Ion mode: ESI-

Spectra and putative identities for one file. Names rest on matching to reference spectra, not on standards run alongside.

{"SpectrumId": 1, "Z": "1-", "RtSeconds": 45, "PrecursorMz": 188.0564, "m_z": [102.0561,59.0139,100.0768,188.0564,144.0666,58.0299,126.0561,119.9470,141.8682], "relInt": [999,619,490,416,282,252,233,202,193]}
[M-H]- of C7H11NO5. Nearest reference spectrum N-acetyl-dl-glutamic acid, C(=O)(O)CCC(NC(C)=O)C(=O)O; the fit is partial, so an isomer is as likely. Class: Carboxylic acids and derivatives.
Peaks:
- 58.0299: C2H4NO-
- 59.0139: C2H3O2-
- 100.0768: C5H10NO- loss of C2O4
- 102.0561: C4H8NO2- loss of C3H2O3
- 126.0561: C6H8NO2- loss of CH2O3
- 144.0666: C6H10NO3- loss of CO2
- 188.0564: C7H10NO5- (precursor)

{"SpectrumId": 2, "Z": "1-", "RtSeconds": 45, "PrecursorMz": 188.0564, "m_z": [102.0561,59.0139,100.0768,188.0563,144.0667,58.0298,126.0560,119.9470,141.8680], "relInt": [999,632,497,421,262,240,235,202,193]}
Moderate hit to N-acetyl-dl-glutamic acid, CC(=O)NC(CCC(=O)O)C(=O)O; C7H11NO5 as [M-H]-. The formula is firmer than the structure. Class: Organic acids and derivatives / Carboxylic acids and derivatives.
Peaks:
- 58.0298: C2H4NO-
- 59.0139: C2H3O2-
- 100.0768: C5H10NO- loss of C2O4
- 102.0561: C4H8NO2- loss of C3H2O3
- 126.0560: C6H8NO2- loss of CH2O3
- 144.0667: C6H10NO3- loss of CO2
- 188.0563: C7H10NO5- (precursor)

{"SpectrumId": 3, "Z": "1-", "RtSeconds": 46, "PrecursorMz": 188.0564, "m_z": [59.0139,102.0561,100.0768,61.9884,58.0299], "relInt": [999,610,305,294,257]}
Composition C7H10NO5-; not identified further. Class: Carboxylic acids and derivatives.
Peaks:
- 58.0299: C2H4NO-
- 59.0139: C2H3O2-
- 100.0768: C5H10NO- loss of C2O4
- 102.0561: C4H8NO2- loss of C3H2O3

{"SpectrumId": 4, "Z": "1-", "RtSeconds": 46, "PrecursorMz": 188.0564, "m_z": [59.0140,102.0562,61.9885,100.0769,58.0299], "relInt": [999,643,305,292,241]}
Composition C7H10NO5-; not identified further. Class: Carboxylic acids and derivatives.
Peaks:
- 58.0299: C2H4NO-
- 59.0140: C2H3O2-
- 100.0769: C5H10NO- loss of C2O4
- 102.0562: C4H8NO2- loss of C3H2O3

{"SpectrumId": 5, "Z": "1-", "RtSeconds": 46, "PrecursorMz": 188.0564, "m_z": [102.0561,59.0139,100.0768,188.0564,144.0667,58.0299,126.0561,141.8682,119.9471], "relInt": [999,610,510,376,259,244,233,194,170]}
C7H11NO5, [M-H]-: N-acetyl-dl-glutamic acid or an isomer (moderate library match). CC(=O)NC(CCC(=O)O)C(=O)O. Belongs to Organic acids and derivatives / Carboxylic acids and derivatives.
Peaks:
- 58.0299: C2H4NO-
- 59.0139: C2H3O2-
- 100.0768: C5H10NO- loss of C2O4
- 102.0561: C4H8NO2- loss of C3H2O3
- 126.0561: C6H8NO2- loss of CH2O3
- 144.0667: C6H10NO3- loss of CO2
- 188.0564: C7H10NO5- (precursor)

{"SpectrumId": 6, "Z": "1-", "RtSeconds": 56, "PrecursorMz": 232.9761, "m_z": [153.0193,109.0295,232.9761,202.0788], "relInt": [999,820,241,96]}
Ion C7H5O7S-, likely [M-H]- of C7H6O7S; structure open. Class: Organic sulfuric acids and derivatives.
Possible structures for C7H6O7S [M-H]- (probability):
- 0.15 3,5-Dihydroxybenzoic acid sulfate, O=C(O)c1cc(O)cc(OS(=O)(=O)O)c1
- 0.85 none of these
Peaks:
- 109.0295: C6H5O2-
- 153.0193: C7H5O4- loss of SO3
- 232.9761: C7H5O7S- (precursor)

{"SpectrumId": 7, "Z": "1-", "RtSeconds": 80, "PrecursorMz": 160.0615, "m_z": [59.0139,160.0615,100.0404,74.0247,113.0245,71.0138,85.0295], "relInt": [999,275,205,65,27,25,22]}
Composition C6H10NO4-; not identified further.
Peaks:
- 59.0139: C2H3O2-
- 74.0247: C2H4NO2- loss of C4H6O2
- 100.0404: C4H6NO2- loss of C2H4O2
- 160.0615: C6H10NO4- (precursor)

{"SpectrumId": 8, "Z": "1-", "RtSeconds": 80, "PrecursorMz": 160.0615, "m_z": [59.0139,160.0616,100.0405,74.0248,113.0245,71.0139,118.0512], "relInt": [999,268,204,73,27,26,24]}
Composition C6H10NO4-; not identified further.
Peaks:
- 59.0139: C2H3O2-
- 74.0248: C2H4NO2- loss of C4H6O2
- 100.0405: C4H6NO2- loss of C2H4O2
- 160.0616: C6H10NO4- (precursor)

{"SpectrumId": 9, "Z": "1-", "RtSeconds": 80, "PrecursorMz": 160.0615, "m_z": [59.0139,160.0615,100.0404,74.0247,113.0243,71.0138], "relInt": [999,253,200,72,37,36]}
Composition C6H10NO4-; not identified further.
Peaks:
- 59.0139: C2H3O2-
- 74.0247: C2H4NO2- loss of C4H6O2
- 100.0404: C4H6NO2- loss of C2H4O2
- 160.0615: C6H10NO4- (precursor)

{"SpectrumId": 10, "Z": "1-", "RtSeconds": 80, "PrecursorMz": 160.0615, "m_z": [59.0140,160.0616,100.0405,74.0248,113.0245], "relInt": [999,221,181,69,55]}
Composition C6H10NO4-; not identified further.
Peaks:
- 59.0140: C2H3O2-
- 74.0248: C2H4NO2- loss of C4H6O2
- 100.0405: C4H6NO2- loss of C2H4O2
- 113.0245: C5H5O3- loss of CH5NO
- 160.0616: C6H10NO4- (precursor)

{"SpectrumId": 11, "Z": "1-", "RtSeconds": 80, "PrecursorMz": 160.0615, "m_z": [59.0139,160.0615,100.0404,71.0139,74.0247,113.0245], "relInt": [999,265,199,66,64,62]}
Composition C6H10NO4-; not identified further.
Peaks:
- 59.0139: C2H3O2-
- 71.0139: C3H3O2- loss of C3H7NO2
- 74.0247: C2H4NO2- loss of C4H6O2
- 100.0404: C4H6NO2- loss of C2H4O2
- 113.0245: C5H5O3- loss of CH5NO
- 160.0615: C6H10NO4- (precursor)

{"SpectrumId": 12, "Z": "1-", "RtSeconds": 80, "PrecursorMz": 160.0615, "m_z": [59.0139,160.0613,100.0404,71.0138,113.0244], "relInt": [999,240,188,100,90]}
Composition C6H10NO4-; not identified further.
Peaks:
- 59.0139: C2H3O2-
- 71.0138: C3H3O2- loss of C3H7NO2
- 100.0404: C4H6NO2- loss of C2H4O2
- 113.0244: C5H5O3- loss of CH5NO
- 160.0613: C6H10NO4- (precursor)
